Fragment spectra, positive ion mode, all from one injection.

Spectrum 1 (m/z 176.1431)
MZ=133.9673 | y=6
MZ=134.0713 | y=6
MZ=134.0962 | y=140 | annotation=C9H12N+
MZ=136.1110 | y=5
MZ=146.0958 | y=5
MZ=160.1116 | y=25 | annotation=C11H14N+
MZ=161.1198 | y=19 | annotation=C11H15N+•
MZ=176.1429 | y=1000 | annotation=C12H18N+ precursor
Composition C12H18N+; not identified further. Elutes at 9.0 min.

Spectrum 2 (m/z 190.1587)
MZ=107.0597 | y=11
MZ=108.0553 | y=11
MZ=134.0957 | y=9 | annotation=C9H12N+
MZ=146.0963 | y=13 | annotation=C10H12N+
MZ=148.0865 | y=15
MZ=148.1117 | y=174 | annotation=C10H14N+
MZ=149.0230 | y=75
MZ=149.0709 | y=13
MZ=149.0817 | y=16
MZ=160.1125 | y=9 | annotation=C11H14N+
MZ=161.1196 | y=7
MZ=173.0812 | y=11
MZ=174.1272 | y=25 | annotation=C12H16N+
MZ=190.1585 | y=1000 | annotation=C13H20N+ precursor
Composition C13H20N+; not identified further. Elutes at 9.1 min.

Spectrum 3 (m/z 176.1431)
MZ=134.0961 | y=119 | annotation=C9H12N+
MZ=135.1034 | y=6
MZ=135.9259 | y=7
MZ=136.0868 | y=8
MZ=136.0984 | y=6
MZ=147.1041 | y=7
MZ=153.9368 | y=11
MZ=160.1118 | y=14 | annotation=C11H14N+
MZ=161.1197 | y=12
MZ=167.9322 | y=6
MZ=176.1430 | y=1000 | annotation=C12H18N+ precursor
Composition C12H18N+; not identified further. Elutes at 9.2 min.

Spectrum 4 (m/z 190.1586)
MZ=134.0964 | y=14 | annotation=C9H12N+
MZ=148.0864 | y=41
MZ=148.1116 | y=125 | annotation=C10H14N+
MZ=149.0228 | y=45
MZ=149.0817 | y=14
MZ=173.0811 | y=14
MZ=174.1277 | y=10 | annotation=C12H16N+
MZ=190.1585 | y=1000 | annotation=C13H20N+ precursor
Composition C13H20N+; not identified further. Elutes at 9.2 min.

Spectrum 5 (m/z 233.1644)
MZ=134.0965 | y=54 | annotation=C9H12N+
MZ=148.1122 | y=55 | annotation=C10H14N+
MZ=152.8960 | y=55
MZ=174.1273 | y=218 | annotation=C12H16N+
MZ=233.1647 | y=1000 | annotation=C14H21N2O+ precursor
Composition C14H21N2O+; not identified further. Elutes at 9.4 min.

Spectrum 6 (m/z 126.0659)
MZ=57.9351 | y=10
MZ=59.0607 | y=11 | annotation=C2H7N2+
MZ=84.0443 | y=76 | annotation=C4H6NO+
MZ=84.9456 | y=9
MZ=85.0396 | y=24 | annotation=C3H5N2O+
MZ=102.9561 | y=11
MZ=116.9716 | y=21
MZ=126.0659 | y=1000 | annotation=C5H8N3O+ precursor
Composition C5H8N3O+; not identified further. Elutes at 9.5 min.

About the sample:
MS platform: Q Exactive
Study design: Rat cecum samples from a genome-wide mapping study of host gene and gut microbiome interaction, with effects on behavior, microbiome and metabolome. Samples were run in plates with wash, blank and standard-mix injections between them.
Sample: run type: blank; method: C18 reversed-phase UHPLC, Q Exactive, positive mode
Title: SEED - Rat Cecum
MassIVE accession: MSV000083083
